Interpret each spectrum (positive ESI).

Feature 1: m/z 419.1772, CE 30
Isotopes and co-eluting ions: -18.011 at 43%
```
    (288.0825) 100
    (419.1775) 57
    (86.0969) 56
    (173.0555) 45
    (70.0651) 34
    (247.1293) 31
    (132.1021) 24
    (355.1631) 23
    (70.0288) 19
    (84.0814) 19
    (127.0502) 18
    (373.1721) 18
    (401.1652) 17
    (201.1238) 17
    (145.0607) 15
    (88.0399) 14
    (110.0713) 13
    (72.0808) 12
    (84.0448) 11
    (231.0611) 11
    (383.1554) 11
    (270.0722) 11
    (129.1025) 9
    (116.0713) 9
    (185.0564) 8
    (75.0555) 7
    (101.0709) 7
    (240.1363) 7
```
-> Likely formula C16H26N4O9 ([M+H]+, ion C16H27N4O9+). Likely class: Polypeptides. Retention time: 4.5 min.
Fragment ions: 70.0288 C3H4NO+ | 70.0651 C4H8N+ | 72.0808 C4H10N+ | 75.0555 C2H7N2O+ | 84.0448 C4H6NO+ | 84.0814 C5H10N+ | 86.0969 C5H12N+ | 88.0399 C3H6NO2+ | 101.0709 C4H9N2O+ | 110.0713 C5H8N3+ | 116.0713 C5H10NO2+ | 127.0502 C5H7N2O2+ | 129.1025 C6H13N2O+ | 132.1021 C6H14NO2+ | 145.0607 C5H9N2O3+ | 173.0555 C6H9N2O4+ | 185.0564 C7H9N2O4+ | 201.1238 C9H17N2O3+ | 231.0611 C8H11N2O6+ | 247.1293 C10H19N2O5+ | 270.0722 C10H12N3O6+ | 288.0825 C10H14N3O7+ | 373.1721 C15H25N4O7+ | 383.1554 C16H23N4O7+ | 419.1775 C16H27N4O9+ precursor

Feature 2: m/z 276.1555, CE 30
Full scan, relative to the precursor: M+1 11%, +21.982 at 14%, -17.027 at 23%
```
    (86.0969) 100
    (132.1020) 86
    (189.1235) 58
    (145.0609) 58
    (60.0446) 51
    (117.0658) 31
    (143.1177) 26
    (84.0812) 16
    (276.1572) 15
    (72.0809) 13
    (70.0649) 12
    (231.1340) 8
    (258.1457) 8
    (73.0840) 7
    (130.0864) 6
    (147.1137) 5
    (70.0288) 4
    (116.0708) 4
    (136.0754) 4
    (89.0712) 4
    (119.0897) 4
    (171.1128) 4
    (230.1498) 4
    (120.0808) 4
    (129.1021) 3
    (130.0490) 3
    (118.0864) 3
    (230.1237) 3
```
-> Likely formula C11H21N3O5 ([M+H]+, ion C11H22N3O5+). Likely class: Carboxylic acids and derivatives. Retention time: 4.4 min.
Fragment ions: 60.0446 C2H6NO+ | 70.0288 C3H4NO+ | 70.0649 C4H8N+ | 72.0809 C4H10N+ | 84.0812 C5H10N+ | 86.0969 C5H12N+ | 89.0712 C3H9N2O+ | 116.0708 C5H10NO2+ | 117.0658 C4H9N2O2+ | 130.0864 C6H12NO2+ | 132.1020 C6H14NO2+ | 136.0754 C8H10NO+ | 143.1177 C7H15N2O+ | 145.0609 C5H9N2O3+ | 147.1137 C6H15N2O2+ | 189.1235 C8H17N2O3+ | 231.1340 C10H19N2O4+ | 258.1457 C11H20N3O4+ | 276.1572 C11H22N3O5+ precursor
Possible structures for C11H21N3O5 [M+H]+ (probability): Ser-Gly-Leu, CC(C)CC(NC(=O)CNC(=O)C(N)CO)C(=O)O: 0.45 | Ser-Gly-Ile, CCC(C)C(NC(=O)CNC(=O)C(N)CO)C(=O)O: 0.05 | something else: 0.50

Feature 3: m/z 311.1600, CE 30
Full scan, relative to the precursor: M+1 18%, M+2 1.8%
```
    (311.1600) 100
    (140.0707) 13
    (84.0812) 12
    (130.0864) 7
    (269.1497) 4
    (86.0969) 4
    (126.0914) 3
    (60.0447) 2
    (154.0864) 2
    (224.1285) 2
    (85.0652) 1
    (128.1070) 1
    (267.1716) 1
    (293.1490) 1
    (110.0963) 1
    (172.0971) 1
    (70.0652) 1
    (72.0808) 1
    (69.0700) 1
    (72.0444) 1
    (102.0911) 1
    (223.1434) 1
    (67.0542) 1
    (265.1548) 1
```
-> Likely formula C15H22N2O5 ([M+H]+, ion C15H23N2O5+). Likely class: Carboxylic acids and derivatives. Retention time: 4.5 min.
Fragment ions: 60.0447 C2H6NO+ | 67.0542 C5H7+ | 69.0700 C5H9+ | 70.0652 C4H8N+ | 72.0444 C3H6NO+ | 72.0808 C4H10N+ | 84.0812 C5H10N+ | 85.0652 C5H9O+ | 86.0969 C5H12N+ | 102.0911 C5H12NO+ | 110.0963 C7H12N+ | 126.0914 C7H12NO+ | 128.1070 C7H14NO+ | 130.0864 C6H12NO2+ | 140.0707 C7H10NO2+ | 154.0864 C8H12NO2+ | 172.0971 C8H14NO3+ | 223.1434 C12H19N2O2+ | 224.1285 C12H18NO3+ | 265.1548 C14H21N2O3+ | 269.1497 C13H21N2O4+ | 293.1490 C15H21N2O4+ | 311.1600 C15H23N2O5+ precursor
Possible structures for C15H22N2O5 [M+H]+ (probability): COc1cn(CCCCC(NC(C)=O)C(=O)O)c(C)cc1=O (in silico): 0.07 | CCc1c(O)c(=O)ccn1CCCCC(NC(C)=O)C(=O)O (in silico): 0.03 | something else: 0.90

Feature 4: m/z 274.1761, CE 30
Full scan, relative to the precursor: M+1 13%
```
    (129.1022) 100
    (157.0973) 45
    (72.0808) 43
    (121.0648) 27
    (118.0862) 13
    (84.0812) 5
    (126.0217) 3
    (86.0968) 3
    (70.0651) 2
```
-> Likely formula C12H23N3O4 ([M+H]+, ion C12H24N3O4+). Retention time: 4.5 min.
Fragment ions: 72.0808 C4H10N+ | 84.0812 C5H10N+ | 118.0862 C5H12NO2+ | 121.0648 C8H9O+ | 129.1022 C6H13N2O+ | 157.0973 C7H13N2O2+
Possible structures for C12H23N3O4 [M+H]+ (probability): Gly-Val-Val, CC(C)C(NC(=O)C(NC(=O)CN)C(C)C)C(=O)O: 0.45 | Val-Gly-Val, CC(C)C(N)C(=O)NCC(=O)NC(C(=O)O)C(C)C: 0.05 | something else: 0.50

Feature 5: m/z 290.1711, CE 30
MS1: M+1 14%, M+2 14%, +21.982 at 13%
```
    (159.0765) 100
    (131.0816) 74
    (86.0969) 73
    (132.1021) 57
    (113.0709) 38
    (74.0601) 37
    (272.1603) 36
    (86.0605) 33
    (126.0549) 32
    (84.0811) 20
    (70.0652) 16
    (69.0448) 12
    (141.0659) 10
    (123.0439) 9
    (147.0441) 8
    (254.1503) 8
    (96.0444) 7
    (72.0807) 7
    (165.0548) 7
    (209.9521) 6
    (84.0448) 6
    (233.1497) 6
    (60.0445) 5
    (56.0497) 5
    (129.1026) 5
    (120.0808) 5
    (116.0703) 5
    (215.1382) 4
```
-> Likely formula C12H23N3O5 ([M+H]+, ion C12H24N3O5+). Likely class: Carboxylic acids and derivatives. Retention time: 4.4 min.
Fragment ions: 56.0497 C3H6N+ | 60.0445 C2H6NO+ | 69.0448 C3H5N2+ | 70.0652 C4H8N+ | 72.0807 C4H10N+ | 74.0601 C3H8NO+ | 84.0448 C4H6NO+ | 84.0811 C5H10N+ | 86.0605 C4H8NO+ | 86.0969 C5H12N+ | 96.0444 C5H6NO+ | 113.0709 C5H9N2O+ | 116.0703 C5H10NO2+ | 120.0808 C8H10N+ | 123.0439 C7H7O2+ | 126.0549 C6H8NO2+ | 129.1026 C6H13N2O+ | 131.0816 C5H11N2O2+ | 132.1021 C6H14NO2+ | 141.0659 C6H9N2O2+ | 147.0441 C9H7O2+ | 159.0765 C6H11N2O3+ | 165.0548 C9H9O3+ | 233.1497 C10H21N2O4+ | 254.1503 C12H20N3O3+ | 272.1603 C12H22N3O4+
Possible structures for C12H23N3O5 [M+H]+ (probability): Gly-Thr-Leu, CC(C)CC(NC(=O)C(NC(=O)CN)C(C)O)C(=O)O: 0.12 | Ser-Ala-Leu, CC(C)CC(NC(=O)C(C)NC(=O)C(N)CO)C(=O)O: 0.03 | something else: 0.85

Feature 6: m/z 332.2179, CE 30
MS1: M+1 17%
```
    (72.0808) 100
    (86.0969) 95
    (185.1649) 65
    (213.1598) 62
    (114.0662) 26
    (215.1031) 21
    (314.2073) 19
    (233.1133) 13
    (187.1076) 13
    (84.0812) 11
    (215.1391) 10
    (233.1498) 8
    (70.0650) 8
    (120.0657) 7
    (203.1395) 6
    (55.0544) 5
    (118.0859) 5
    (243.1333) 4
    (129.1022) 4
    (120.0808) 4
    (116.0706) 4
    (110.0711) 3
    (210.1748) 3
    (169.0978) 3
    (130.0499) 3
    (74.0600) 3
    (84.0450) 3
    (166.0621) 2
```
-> Likely formula C15H29N3O5 ([M+H]+, ion C15H30N3O5+). Retention time: 4.4 min.
Fragment ions: 55.0544 C4H7+ | 70.0650 C4H8N+ | 72.0808 C4H10N+ | 84.0812 C5H10N+ | 86.0969 C5H12N+ | 114.0662 C4H8N3O+ | 118.0859 C5H12NO2+ | 120.0657 C4H10NO3+ | 129.1022 C6H13N2O+ | 185.1649 C10H21N2O+ | 187.1076 C8H15N2O3+ | 203.1395 C9H19N2O3+ | 213.1598 C11H21N2O2+ | 215.1031 C9H15N2O4+ | 215.1391 C10H19N2O3+ | 233.1133 C9H17N2O5+ | 233.1498 C10H21N2O4+ | 243.1333 C11H19N2O4+ | 314.2073 C15H28N3O4+
Possible structures for C15H29N3O5 [M+H]+ (probability): Leu-Val-Thr, CC(C)CC(N)C(=O)NC(C(=O)NC(C(=O)O)C(C)O)C(C)C: 0.08 | Ile-Val-Thr, CCC(C)C(N)C(=O)NC(C(=O)NC(C(=O)O)C(C)O)C(C)C: 0.03 | something else: 0.89

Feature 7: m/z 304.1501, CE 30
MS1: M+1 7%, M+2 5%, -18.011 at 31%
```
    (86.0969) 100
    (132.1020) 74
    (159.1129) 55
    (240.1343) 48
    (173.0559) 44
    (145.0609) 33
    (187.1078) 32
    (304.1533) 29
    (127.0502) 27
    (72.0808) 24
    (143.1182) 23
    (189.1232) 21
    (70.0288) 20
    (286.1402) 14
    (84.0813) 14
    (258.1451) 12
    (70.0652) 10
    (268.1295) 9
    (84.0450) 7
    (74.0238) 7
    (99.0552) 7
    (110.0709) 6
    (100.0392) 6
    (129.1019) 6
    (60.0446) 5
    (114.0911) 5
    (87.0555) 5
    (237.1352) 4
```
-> Likely formula C12H21N3O6 ([M+H]+, ion C12H22N3O6+). Retention time: 4.6 min.
Fragment ions: 60.0446 C2H6NO+ | 70.0288 C3H4NO+ | 70.0652 C4H8N+ | 72.0808 C4H10N+ | 74.0238 C2H4NO2+ | 84.0450 C4H6NO+ | 84.0813 C5H10N+ | 86.0969 C5H12N+ | 87.0555 C3H7N2O+ | 99.0552 C4H7N2O+ | 100.0392 C4H6NO2+ | 110.0709 C5H8N3+ | 114.0911 C6H12NO+ | 127.0502 C5H7N2O2+ | 129.1019 C6H13N2O+ | 132.1020 C6H14NO2+ | 143.1182 C7H15N2O+ | 145.0609 C5H9N2O3+ | 159.1129 C7H15N2O2+ | 173.0559 C6H9N2O4+ | 187.1078 C8H15N2O3+ | 189.1232 C8H17N2O3+ | 240.1343 C11H18N3O3+ | 258.1451 C11H20N3O4+ | 268.1295 C12H18N3O4+ | 286.1402 C12H20N3O5+ | 304.1533 C12H22N3O6+ precursor
Possible structures for C12H21N3O6 [M+H]+ (probability): Asp-Gly-Ile, CCC(C)C(NC(=O)CNC(=O)C(N)CC(=O)O)C(=O)O: 0.12 | Asp-Gly-Leu, CC(C)CC(NC(=O)CNC(=O)C(N)CC(=O)O)C(=O)O: 0.05 | Gly-Asp-Ile, CCC(C)C(NC(=O)C(CC(=O)O)NC(=O)CN)C(=O)O: 0.03 | something else: 0.80

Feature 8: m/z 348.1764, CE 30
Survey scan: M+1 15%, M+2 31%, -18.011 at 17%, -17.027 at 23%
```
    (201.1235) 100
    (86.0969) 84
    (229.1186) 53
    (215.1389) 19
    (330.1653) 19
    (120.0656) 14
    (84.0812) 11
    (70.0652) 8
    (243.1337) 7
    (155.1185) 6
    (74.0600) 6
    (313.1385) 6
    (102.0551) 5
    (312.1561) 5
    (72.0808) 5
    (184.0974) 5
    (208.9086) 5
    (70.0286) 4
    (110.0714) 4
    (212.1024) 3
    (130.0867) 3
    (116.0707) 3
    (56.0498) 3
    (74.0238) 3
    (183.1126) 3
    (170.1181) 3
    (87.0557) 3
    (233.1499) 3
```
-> Likely formula C14H25N3O7 ([M+H]+, ion C14H26N3O7+). Retention time: 4.3 min.
Fragment ions: 70.0286 C3H4NO+ | 70.0652 C4H8N+ | 72.0808 C4H10N+ | 74.0600 C3H8NO+ | 84.0812 C5H10N+ | 86.0969 C5H12N+ | 102.0551 C4H8NO2+ | 110.0714 C5H8N3+ | 120.0656 C4H10NO3+ | 155.1185 C8H15N2O+ | 184.0974 C9H14NO3+ | 201.1235 C9H17N2O3+ | 215.1389 C10H19N2O3+ | 229.1186 C10H17N2O4+ | 243.1337 C11H19N2O4+ | 312.1561 C14H22N3O5+ | 330.1653 C14H24N3O6+
Possible structures for C14H25N3O7 [M+H]+ (probability): Asp-Leu-Thr, CC(C)CC(NC(=O)C(N)CC(=O)O)C(=O)NC(C(=O)O)C(C)O: 0.20 | Asp-Ile-Thr, CCC(C)C(NC(=O)C(N)CC(=O)O)C(=O)NC(C(=O)O)C(C)O: 0.13 | something else: 0.67

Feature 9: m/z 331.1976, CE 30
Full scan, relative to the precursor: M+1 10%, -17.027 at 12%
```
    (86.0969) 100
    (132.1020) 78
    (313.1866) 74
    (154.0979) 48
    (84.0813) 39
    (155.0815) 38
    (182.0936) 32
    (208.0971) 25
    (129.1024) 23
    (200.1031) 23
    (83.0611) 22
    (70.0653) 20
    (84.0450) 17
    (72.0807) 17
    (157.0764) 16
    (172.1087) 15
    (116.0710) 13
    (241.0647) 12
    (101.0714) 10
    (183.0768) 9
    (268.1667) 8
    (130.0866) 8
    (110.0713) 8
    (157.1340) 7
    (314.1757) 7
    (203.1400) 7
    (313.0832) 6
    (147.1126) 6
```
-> Likely formula C14H26N4O5 ([M+H]+, ion C14H27N4O5+). Retention time: 4.4 min.
Fragment ions: 70.0653 C4H8N+ | 72.0807 C4H10N+ | 83.0611 C4H7N2+ | 84.0450 C4H6NO+ | 84.0813 C5H10N+ | 86.0969 C5H12N+ | 101.0714 C4H9N2O+ | 110.0713 C5H8N3+ | 116.0710 C5H10NO2+ | 129.1024 C6H13N2O+ | 130.0866 C6H12NO2+ | 132.1020 C6H14NO2+ | 147.1126 C6H15N2O2+ | 154.0979 C7H12N3O+ | 155.0815 C7H11N2O2+ | 157.0764 C10H9N2+ | 157.1340 C8H17N2O+ | 172.1087 C7H14N3O2+ | 182.0936 C10H14O3+• | 183.0768 C8H11N2O3+ | 200.1031 C8H14N3O3+ | 203.1400 C9H19N2O3+ | 208.0971 C11H14NO3+ | 268.1667 C13H22N3O3+ | 313.1866 C14H25N4O4+
Possible structures for C14H26N4O5 [M+H]+ (probability): Gln-Ala-Leu, CC(C)CC(NC(=O)C(C)NC(=O)C(N)CCC(N)=O)C(=O)O: 0.11 | something else: 0.89

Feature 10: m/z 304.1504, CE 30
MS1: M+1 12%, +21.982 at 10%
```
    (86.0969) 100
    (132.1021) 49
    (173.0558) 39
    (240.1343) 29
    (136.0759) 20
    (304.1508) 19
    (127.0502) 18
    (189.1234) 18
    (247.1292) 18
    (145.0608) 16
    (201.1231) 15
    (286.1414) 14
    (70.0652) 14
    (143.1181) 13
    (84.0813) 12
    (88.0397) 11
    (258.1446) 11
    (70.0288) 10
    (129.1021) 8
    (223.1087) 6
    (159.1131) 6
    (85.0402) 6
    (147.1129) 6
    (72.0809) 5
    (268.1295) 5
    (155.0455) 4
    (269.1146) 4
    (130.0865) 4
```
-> Likely formula C12H21N3O6 ([M+H]+, ion C12H22N3O6+). Retention time: 4.5 min.
Fragment ions: 70.0288 C3H4NO+ | 70.0652 C4H8N+ | 72.0809 C4H10N+ | 84.0813 C5H10N+ | 85.0402 C3H5N2O+ | 86.0969 C5H12N+ | 88.0397 C3H6NO2+ | 127.0502 C5H7N2O2+ | 129.1021 C6H13N2O+ | 130.0865 C6H12NO2+ | 132.1021 C6H14NO2+ | 136.0759 C8H10NO+ | 143.1181 C7H15N2O+ | 145.0608 C5H9N2O3+ | 147.1129 C6H15N2O2+ | 155.0455 C6H7N2O3+ | 159.1131 C7H15N2O2+ | 173.0558 C6H9N2O4+ | 189.1234 C8H17N2O3+ | 201.1231 C9H17N2O3+ | 223.1087 C11H15N2O3+ | 240.1343 C11H18N3O3+ | 247.1292 C10H19N2O5+ | 258.1446 C11H20N3O4+ | 268.1295 C12H18N3O4+ | 304.1508 C12H22N3O6+ precursor
Possible structures for C12H21N3O6 [M+H]+ (probability): Asp-Gly-Ile, CCC(C)C(NC(=O)CNC(=O)C(N)CC(=O)O)C(=O)O: 0.11 | Asp-Gly-Leu, CC(C)CC(NC(=O)CNC(=O)C(N)CC(=O)O)C(=O)O: 0.05 | Gly-Asp-Ile, CCC(C)C(NC(=O)C(CC(=O)O)NC(=O)CN)C(=O)O: 0.03 | something else: 0.81

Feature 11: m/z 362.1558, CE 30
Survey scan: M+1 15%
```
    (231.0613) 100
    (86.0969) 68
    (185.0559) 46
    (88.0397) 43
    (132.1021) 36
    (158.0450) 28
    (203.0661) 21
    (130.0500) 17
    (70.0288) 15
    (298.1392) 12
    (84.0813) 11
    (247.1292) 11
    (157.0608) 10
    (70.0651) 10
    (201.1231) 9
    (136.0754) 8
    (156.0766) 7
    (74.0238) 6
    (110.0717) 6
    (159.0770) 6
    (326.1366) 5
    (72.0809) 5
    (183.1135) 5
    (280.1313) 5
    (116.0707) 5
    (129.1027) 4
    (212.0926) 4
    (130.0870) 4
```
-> Likely formula C14H23N3O8 ([M+H]+, ion C14H24N3O8+). Retention time: 4.4 min.
Fragment ions: 70.0288 C3H4NO+ | 70.0651 C4H8N+ | 72.0809 C4H10N+ | 74.0238 C2H4NO2+ | 84.0813 C5H10N+ | 86.0969 C5H12N+ | 88.0397 C3H6NO2+ | 110.0717 C5H8N3+ | 116.0707 C5H10NO2+ | 129.1027 C6H13N2O+ | 130.0500 C5H8NO3+ | 132.1021 C6H14NO2+ | 136.0754 C8H10NO+ | 156.0766 C6H10N3O2+ | 157.0608 C6H9N2O3+ | 158.0450 C6H8NO4+ | 159.0770 C6H11N2O3+ | 183.1135 C9H15N2O2+ | 185.0559 C7H9N2O4+ | 201.1231 C9H17N2O3+ | 203.0661 C7H11N2O5+ | 212.0926 C10H14NO4+ | 231.0613 C8H11N2O6+ | 247.1292 C10H19N2O5+ | 298.1392 C13H20N3O5+
Possible structures for C14H23N3O8 [M+H]+ (probability): Asp-Asp-Ile, CCC(C)C(NC(=O)C(CC(=O)O)NC(=O)C(N)CC(=O)O)C(=O)O: 0.12 | Asp-Asp-Leu, CC(C)CC(NC(=O)C(CC(=O)O)NC(=O)C(N)CC(=O)O)C(=O)O: 0.11 | something else: 0.77

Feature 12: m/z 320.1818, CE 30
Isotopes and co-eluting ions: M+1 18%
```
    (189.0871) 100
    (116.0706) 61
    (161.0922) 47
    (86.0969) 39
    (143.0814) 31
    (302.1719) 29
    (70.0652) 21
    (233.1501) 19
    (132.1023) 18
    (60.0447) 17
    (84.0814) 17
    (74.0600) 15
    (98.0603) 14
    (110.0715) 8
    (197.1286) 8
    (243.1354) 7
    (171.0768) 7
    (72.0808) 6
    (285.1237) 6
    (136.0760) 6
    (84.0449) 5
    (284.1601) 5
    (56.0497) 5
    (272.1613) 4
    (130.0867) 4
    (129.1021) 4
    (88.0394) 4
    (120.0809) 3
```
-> Likely formula C13H25N3O6 ([M+H]+, ion C13H26N3O6+). Likely class: Carboxylic acids and derivatives. Retention time: 4.4 min.
Fragment ions: 56.0497 C3H6N+ | 60.0447 C2H6NO+ | 70.0652 C4H8N+ | 72.0808 C4H10N+ | 74.0600 C3H8NO+ | 84.0449 C4H6NO+ | 84.0814 C5H10N+ | 86.0969 C5H12N+ | 98.0603 C5H8NO+ | 110.0715 C5H8N3+ | 116.0706 C5H10NO2+ | 129.1021 C6H13N2O+ | 130.0867 C6H12NO2+ | 132.1023 C6H14NO2+ | 136.0760 C8H10NO+ | 143.0814 C6H11N2O2+ | 161.0922 C6H13N2O3+ | 171.0768 C7H11N2O3+ | 189.0871 C7H13N2O4+ | 197.1286 C10H17N2O2+ | 233.1501 C10H21N2O4+ | 272.1613 C12H22N3O4+ | 284.1601 C13H22N3O4+ | 302.1719 C13H24N3O5+
Possible structures for C13H25N3O6 [M+H]+ (probability): Ser-Thr-Ile, CCC(C)C(NC(=O)C(NC(=O)C(N)CO)C(C)O)C(=O)O: 0.11 | Ser-Thr-Leu, CC(C)CC(NC(=O)C(NC(=O)C(N)CO)C(C)O)C(=O)O: 0.09 | something else: 0.80

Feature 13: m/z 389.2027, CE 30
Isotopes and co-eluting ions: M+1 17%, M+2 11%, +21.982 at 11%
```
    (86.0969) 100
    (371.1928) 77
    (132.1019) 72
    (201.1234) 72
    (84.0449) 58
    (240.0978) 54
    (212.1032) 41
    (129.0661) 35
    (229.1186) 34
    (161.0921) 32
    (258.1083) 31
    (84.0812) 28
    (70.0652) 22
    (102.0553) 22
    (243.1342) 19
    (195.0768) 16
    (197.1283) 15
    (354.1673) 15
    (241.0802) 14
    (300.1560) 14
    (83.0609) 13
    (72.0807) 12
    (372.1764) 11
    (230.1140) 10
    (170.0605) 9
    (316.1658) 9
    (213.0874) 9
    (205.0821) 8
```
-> Likely formula C16H28N4O7 ([M+H]+, ion C16H29N4O7+). Retention time: 4.6 min.
Fragment ions: 70.0652 C4H8N+ | 72.0807 C4H10N+ | 83.0609 C4H7N2+ | 84.0449 C4H6NO+ | 84.0812 C5H10N+ | 86.0969 C5H12N+ | 102.0553 C4H8NO2+ | 129.0661 C5H9N2O2+ | 132.1019 C6H14NO2+ | 161.0921 C6H13N2O3+ | 170.0605 C11H8NO+ | 195.0768 C9H11N2O3+ | 197.1283 C10H17N2O2+ | 201.1234 C9H17N2O3+ | 205.0821 C7H13N2O5+ | 212.1032 C9H14N3O3+ | 213.0874 C9H13N2O4+ | 229.1186 C10H17N2O4+ | 230.1140 C9H16N3O4+ | 240.0978 C10H14N3O4+ | 243.1342 C11H19N2O4+ | 258.1083 C10H16N3O5+ | 300.1560 C13H22N3O5+ | 354.1673 C16H24N3O6+ | 371.1928 C16H27N4O6+ | 372.1764 C16H26N3O7+

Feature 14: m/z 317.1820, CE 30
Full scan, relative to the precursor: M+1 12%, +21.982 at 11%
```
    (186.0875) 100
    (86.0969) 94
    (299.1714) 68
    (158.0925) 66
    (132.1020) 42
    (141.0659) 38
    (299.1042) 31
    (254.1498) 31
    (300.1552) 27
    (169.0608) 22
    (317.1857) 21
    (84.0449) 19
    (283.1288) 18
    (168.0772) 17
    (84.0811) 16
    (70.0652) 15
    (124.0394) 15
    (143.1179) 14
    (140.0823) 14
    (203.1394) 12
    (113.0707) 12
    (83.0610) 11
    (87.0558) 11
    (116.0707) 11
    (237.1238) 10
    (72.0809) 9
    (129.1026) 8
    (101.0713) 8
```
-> Likely formula C13H24N4O5 ([M+H]+, ion C13H25N4O5+). Retention time: 4.4 min.
Fragment ions: 70.0652 C4H8N+ | 72.0809 C4H10N+ | 83.0610 C4H7N2+ | 84.0449 C4H6NO+ | 84.0811 C5H10N+ | 86.0969 C5H12N+ | 87.0558 C3H7N2O+ | 101.0713 C4H9N2O+ | 113.0707 C5H9N2O+ | 116.0707 C5H10NO2+ | 124.0394 C6H6NO2+ | 129.1026 C6H13N2O+ | 132.1020 C6H14NO2+ | 140.0823 C6H10N3O+ | 141.0659 C6H9N2O2+ | 143.1179 C7H15N2O+ | 158.0925 C6H12N3O2+ | 168.0772 C7H10N3O2+ | 169.0608 C7H9N2O3+ | 186.0875 C7H12N3O3+ | 203.1394 C9H19N2O3+ | 237.1238 C12H17N2O3+ | 254.1498 C12H20N3O3+ | 299.1714 C13H23N4O4+ | 300.1552 C13H22N3O5+ | 317.1857 C13H25N4O5+ precursor

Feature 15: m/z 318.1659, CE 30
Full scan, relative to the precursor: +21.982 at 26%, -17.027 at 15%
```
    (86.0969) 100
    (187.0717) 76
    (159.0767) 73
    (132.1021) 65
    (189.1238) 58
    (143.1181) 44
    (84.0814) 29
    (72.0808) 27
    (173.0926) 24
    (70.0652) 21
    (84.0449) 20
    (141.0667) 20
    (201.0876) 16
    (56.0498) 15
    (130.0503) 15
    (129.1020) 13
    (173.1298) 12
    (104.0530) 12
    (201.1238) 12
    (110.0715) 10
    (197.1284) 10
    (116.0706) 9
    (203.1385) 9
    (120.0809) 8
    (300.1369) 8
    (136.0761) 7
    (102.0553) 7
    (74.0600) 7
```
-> Likely formula C13H23N3O6 ([M+H]+, ion C13H24N3O6+). Retention time: 4.5 min.
Fragment ions: 56.0498 C3H6N+ | 70.0652 C4H8N+ | 72.0808 C4H10N+ | 74.0600 C3H8NO+ | 84.0449 C4H6NO+ | 84.0814 C5H10N+ | 86.0969 C5H12N+ | 102.0553 C4H8NO2+ | 110.0715 C5H8N3+ | 116.0706 C5H10NO2+ | 120.0809 C8H10N+ | 129.1020 C6H13N2O+ | 130.0503 C5H8NO3+ | 132.1021 C6H14NO2+ | 136.0761 C8H10NO+ | 141.0667 C6H9N2O2+ | 143.1181 C7H15N2O+ | 159.0767 C6H11N2O3+ | 173.0926 C7H13N2O3+ | 187.0717 C7H11N2O4+ | 189.1238 C8H17N2O3+ | 197.1284 C10H17N2O2+ | 201.0876 C8H13N2O4+ | 201.1238 C9H17N2O3+ | 203.1385 C9H19N2O3+
Possible structures for C13H23N3O6 [M+H]+ (probability): Glu-Gly-Ile, CCC(C)C(NC(=O)CNC(=O)C(N)CCC(=O)O)C(=O)O: 0.09 | Glu-Gly-Leu, CC(C)CC(NC(=O)CNC(=O)C(N)CCC(=O)O)C(=O)O: 0.04 | Gly-Glu-Ile, CCC(C)C(NC(=O)C(CCC(=O)O)NC(=O)CN)C(=O)O: 0.04 | Gly-Glu-Leu, CC(C)CC(NC(=O)C(CCC(=O)O)NC(=O)CN)C(=O)O: 0.03 | something else: 0.80

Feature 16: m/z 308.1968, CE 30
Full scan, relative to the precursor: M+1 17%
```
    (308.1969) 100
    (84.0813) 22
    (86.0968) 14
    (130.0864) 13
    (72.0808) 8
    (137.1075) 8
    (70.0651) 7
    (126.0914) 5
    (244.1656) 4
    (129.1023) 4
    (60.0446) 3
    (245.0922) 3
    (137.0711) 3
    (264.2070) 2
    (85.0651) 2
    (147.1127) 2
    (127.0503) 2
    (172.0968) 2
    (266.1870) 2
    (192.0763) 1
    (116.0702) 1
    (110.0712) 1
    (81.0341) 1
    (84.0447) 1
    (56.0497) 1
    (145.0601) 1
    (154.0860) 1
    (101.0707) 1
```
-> Ion formula C16H26N3O3+; adduct and structure open. Likely class: Carboxylic acids and derivatives. Retention time: 4.3 min.
Fragment ions: 56.0497 C3H6N+ | 60.0446 C2H6NO+ | 70.0651 C4H8N+ | 72.0808 C4H10N+ | 81.0341 C5H5O+ | 84.0447 C4H6NO+ | 84.0813 C5H10N+ | 85.0651 C5H9O+ | 86.0968 C5H12N+ | 101.0707 C4H9N2O+ | 110.0712 C5H8N3+ | 116.0702 C5H10NO2+ | 126.0914 C7H12NO+ | 127.0503 C5H7N2O2+ | 129.1023 C6H13N2O+ | 130.0864 C6H12NO2+ | 137.0711 C7H9N2O+ | 137.1075 C8H13N2+ | 145.0601 C5H9N2O3+ | 147.1127 C6H15N2O2+ | 154.0860 C8H12NO2+ | 172.0968 C8H14NO3+ | 192.0763 C9H10N3O2+ | 244.1656 C11H22N3O3+ | 264.2070 C15H26N3O+ | 266.1870 C14H24N3O2+ | 308.1969 C16H26N3O3+ precursor
Possible structures for C16H25N3O3 [M+H]+ (probability): CC(=O)NC(CCCCn1c(C)nc2c1CCCC2)C(=O)O (in silico): 0.09 | CC(=O)NC(CCCCn1ccnc1C1CCCC1)C(=O)O (in silico): 0.04 | something else: 0.87

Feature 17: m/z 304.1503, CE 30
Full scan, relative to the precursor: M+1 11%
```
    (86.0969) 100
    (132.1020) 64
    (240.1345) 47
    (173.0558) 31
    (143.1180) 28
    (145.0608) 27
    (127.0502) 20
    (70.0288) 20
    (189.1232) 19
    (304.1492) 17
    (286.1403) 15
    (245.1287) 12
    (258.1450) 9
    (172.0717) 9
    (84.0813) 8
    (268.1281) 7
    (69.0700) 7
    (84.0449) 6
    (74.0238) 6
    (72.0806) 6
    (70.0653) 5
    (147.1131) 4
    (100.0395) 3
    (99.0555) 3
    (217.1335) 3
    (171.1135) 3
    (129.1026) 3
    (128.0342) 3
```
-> Likely formula C12H21N3O6 ([M+H]+, ion C12H22N3O6+). Likely class: Polypeptides. Retention time: 4.4 min.
Fragment ions: 69.0700 C5H9+ | 70.0288 C3H4NO+ | 70.0653 C4H8N+ | 72.0806 C4H10N+ | 74.0238 C2H4NO2+ | 84.0449 C4H6NO+ | 84.0813 C5H10N+ | 86.0969 C5H12N+ | 127.0502 C5H7N2O2+ | 132.1020 C6H14NO2+ | 143.1180 C7H15N2O+ | 145.0608 C5H9N2O3+ | 172.0717 C6H10N3O3+ | 173.0558 C6H9N2O4+ | 189.1232 C8H17N2O3+ | 240.1345 C11H18N3O3+ | 258.1450 C11H20N3O4+ | 286.1403 C12H20N3O5+ | 304.1492 C12H22N3O6+ precursor
Possible structures for C12H21N3O6 [M+H]+ (probability): Asp-Gly-Leu, CC(C)CC(NC(=O)CNC(=O)C(N)CC(=O)O)C(=O)O: 0.16 | Asp-Gly-Ile, CCC(C)C(NC(=O)CNC(=O)C(N)CC(=O)O)C(=O)O: 0.09 | something else: 0.75

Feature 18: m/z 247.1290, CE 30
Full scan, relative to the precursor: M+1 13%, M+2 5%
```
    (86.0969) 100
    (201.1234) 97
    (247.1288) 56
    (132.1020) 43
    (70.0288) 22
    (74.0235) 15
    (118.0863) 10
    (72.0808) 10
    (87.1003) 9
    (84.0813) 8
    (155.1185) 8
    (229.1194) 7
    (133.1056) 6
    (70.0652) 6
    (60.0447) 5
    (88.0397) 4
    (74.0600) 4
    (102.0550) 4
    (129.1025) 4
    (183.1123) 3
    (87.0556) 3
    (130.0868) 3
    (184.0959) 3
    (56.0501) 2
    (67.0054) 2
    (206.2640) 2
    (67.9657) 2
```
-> Likely formula C10H18N2O5 ([M+H]+, ion C10H19N2O5+). Retention time: 4.3 min.
Fragment ions: 60.0447 C2H6NO+ | 70.0288 C3H4NO+ | 70.0652 C4H8N+ | 72.0808 C4H10N+ | 74.0235 C2H4NO2+ | 74.0600 C3H8NO+ | 84.0813 C5H10N+ | 86.0969 C5H12N+ | 88.0397 C3H6NO2+ | 118.0863 C5H12NO2+ | 132.1020 C6H14NO2+ | 155.1185 C8H15N2O+ | 201.1234 C9H17N2O3+ | 229.1194 C10H17N2O4+ | 247.1288 C10H19N2O5+ precursor
Possible structures for C10H18N2O5 [M+H]+ (probability): beta-Aspartylleucine, CC(C)CC(NC(=O)CC(N)C(=O)O)C(=O)O: 0.43 | Asp-Ile, CCC(C)C(NC(=O)C(N)CC(=O)O)C(=O)O: 0.03 | something else: 0.54

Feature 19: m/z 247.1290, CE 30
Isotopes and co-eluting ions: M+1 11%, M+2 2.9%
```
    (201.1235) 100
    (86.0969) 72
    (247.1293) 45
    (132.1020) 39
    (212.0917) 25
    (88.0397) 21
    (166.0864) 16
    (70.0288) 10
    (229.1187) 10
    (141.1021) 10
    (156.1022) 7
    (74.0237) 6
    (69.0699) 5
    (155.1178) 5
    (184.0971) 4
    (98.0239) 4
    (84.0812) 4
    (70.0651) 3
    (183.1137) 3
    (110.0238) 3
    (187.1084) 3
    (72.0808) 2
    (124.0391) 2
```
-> Ion formula C10H19N2O5+; adduct and structure open. Retention time: 4.4 min.
Fragment ions: 69.0699 C5H9+ | 70.0288 C3H4NO+ | 74.0237 C2H4NO2+ | 86.0969 C5H12N+ | 88.0397 C3H6NO2+ | 132.1020 C6H14NO2+ | 141.1021 C7H13N2O+ | 155.1178 C8H15N2O+ | 156.1022 C8H14NO2+ | 166.0864 C9H12NO2+ | 201.1235 C9H17N2O3+ | 212.0917 C10H14NO4+ | 229.1187 C10H17N2O4+ | 247.1293 C10H19N2O5+ precursor

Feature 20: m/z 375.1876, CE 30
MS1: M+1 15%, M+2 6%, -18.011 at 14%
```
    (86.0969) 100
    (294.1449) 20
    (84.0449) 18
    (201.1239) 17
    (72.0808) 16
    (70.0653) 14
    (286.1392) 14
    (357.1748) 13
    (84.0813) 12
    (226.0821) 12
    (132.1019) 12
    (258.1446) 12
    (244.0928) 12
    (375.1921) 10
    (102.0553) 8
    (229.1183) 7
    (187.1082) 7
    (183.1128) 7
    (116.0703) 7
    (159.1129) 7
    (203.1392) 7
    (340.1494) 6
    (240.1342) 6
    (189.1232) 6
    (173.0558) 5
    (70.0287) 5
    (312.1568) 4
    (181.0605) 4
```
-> Likely formula C15H26N4O7 ([M+H]+, ion C15H27N4O7+). Retention time: 4.4 min.
Fragment ions: 70.0287 C3H4NO+ | 70.0653 C4H8N+ | 72.0808 C4H10N+ | 84.0449 C4H6NO+ | 84.0813 C5H10N+ | 86.0969 C5H12N+ | 102.0553 C4H8NO2+ | 116.0703 C5H10NO2+ | 132.1019 C6H14NO2+ | 159.1129 C7H15N2O2+ | 173.0558 C6H9N2O4+ | 181.0605 C8H9N2O3+ | 183.1128 C9H15N2O2+ | 187.1082 C8H15N2O3+ | 189.1232 C8H17N2O3+ | 201.1239 C9H17N2O3+ | 203.1392 C9H19N2O3+ | 226.0821 C9H12N3O4+ | 229.1183 C10H17N2O4+ | 240.1342 C11H18N3O3+ | 244.0928 C9H14N3O5+ | 258.1446 C11H20N3O4+ | 286.1392 C12H20N3O5+ | 294.1449 C14H20N3O4+ | 375.1921 C15H27N4O7+ precursor

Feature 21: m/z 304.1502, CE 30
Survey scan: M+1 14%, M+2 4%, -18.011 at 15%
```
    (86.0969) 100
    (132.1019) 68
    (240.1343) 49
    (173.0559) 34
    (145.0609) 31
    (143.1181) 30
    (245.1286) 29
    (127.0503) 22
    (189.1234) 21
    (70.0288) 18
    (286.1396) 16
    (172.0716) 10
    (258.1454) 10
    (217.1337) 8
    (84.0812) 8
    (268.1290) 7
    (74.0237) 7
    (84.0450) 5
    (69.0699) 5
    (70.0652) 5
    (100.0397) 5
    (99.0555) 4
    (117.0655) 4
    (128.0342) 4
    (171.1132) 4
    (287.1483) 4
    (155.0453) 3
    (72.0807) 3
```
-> Likely formula C12H21N3O6 ([M+H]+, ion C12H22N3O6+). Likely class: Polypeptides. Retention time: 4.4 min.
Fragment ions: 69.0699 C5H9+ | 70.0288 C3H4NO+ | 70.0652 C4H8N+ | 74.0237 C2H4NO2+ | 84.0450 C4H6NO+ | 84.0812 C5H10N+ | 86.0969 C5H12N+ | 99.0555 C4H7N2O+ | 100.0397 C4H6NO2+ | 117.0655 C4H9N2O2+ | 127.0503 C5H7N2O2+ | 128.0342 C5H6NO3+ | 132.1019 C6H14NO2+ | 143.1181 C7H15N2O+ | 145.0609 C5H9N2O3+ | 172.0716 C6H10N3O3+ | 173.0559 C6H9N2O4+ | 189.1234 C8H17N2O3+ | 240.1343 C11H18N3O3+ | 258.1454 C11H20N3O4+ | 268.1290 C12H18N3O4+ | 286.1396 C12H20N3O5+
Possible structures for C12H21N3O6 [M+H]+ (probability): Asp-Gly-Leu, CC(C)CC(NC(=O)CNC(=O)C(N)CC(=O)O)C(=O)O: 0.16 | Asp-Gly-Ile, CCC(C)C(NC(=O)CNC(=O)C(N)CC(=O)O)C(=O)O: 0.09 | something else: 0.75

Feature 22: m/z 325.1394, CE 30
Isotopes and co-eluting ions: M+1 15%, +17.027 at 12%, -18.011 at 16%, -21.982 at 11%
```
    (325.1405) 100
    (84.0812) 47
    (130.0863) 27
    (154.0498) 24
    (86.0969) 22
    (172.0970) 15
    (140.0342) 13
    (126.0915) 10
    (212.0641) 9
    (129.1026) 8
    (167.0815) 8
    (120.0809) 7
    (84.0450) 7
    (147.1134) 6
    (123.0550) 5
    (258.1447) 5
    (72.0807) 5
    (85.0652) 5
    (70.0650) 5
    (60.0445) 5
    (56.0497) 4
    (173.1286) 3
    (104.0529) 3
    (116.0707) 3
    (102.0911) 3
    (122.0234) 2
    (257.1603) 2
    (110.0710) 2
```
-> Ion C15H21N2O6+; neutral C15H20N2O6, RDBE 7; structure open. Retention time: 4.3 min.
Fragment ions: 56.0497 C3H6N+ | 60.0445 C2H6NO+ | 70.0650 C4H8N+ | 72.0807 C4H10N+ | 84.0450 C4H6NO+ | 84.0812 C5H10N+ | 85.0652 C5H9O+ | 86.0969 C5H12N+ | 102.0911 C5H12NO+ | 116.0707 C5H10NO2+ | 120.0809 C8H10N+ | 122.0234 C6H4NO2+ | 123.0550 C6H7N2O+ | 126.0915 C7H12NO+ | 129.1026 C6H13N2O+ | 130.0863 C6H12NO2+ | 140.0342 C6H6NO3+ | 147.1134 C6H15N2O2+ | 154.0498 C7H8NO3+ | 167.0815 C8H11N2O2+ | 172.0970 C8H14NO3+ | 173.1286 C8H17N2O2+ | 325.1405 C15H21N2O6+ precursor

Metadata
Instrument: Thermo Q Exactive Orbitrap
Study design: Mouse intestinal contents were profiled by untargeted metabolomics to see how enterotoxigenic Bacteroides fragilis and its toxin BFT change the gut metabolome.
Sample: run type: pooled QC; material: Feces; chromatography: Reversed phase; Thermo Hypersil GOLD aQ (100 x 2.1mm,1.9um)
Data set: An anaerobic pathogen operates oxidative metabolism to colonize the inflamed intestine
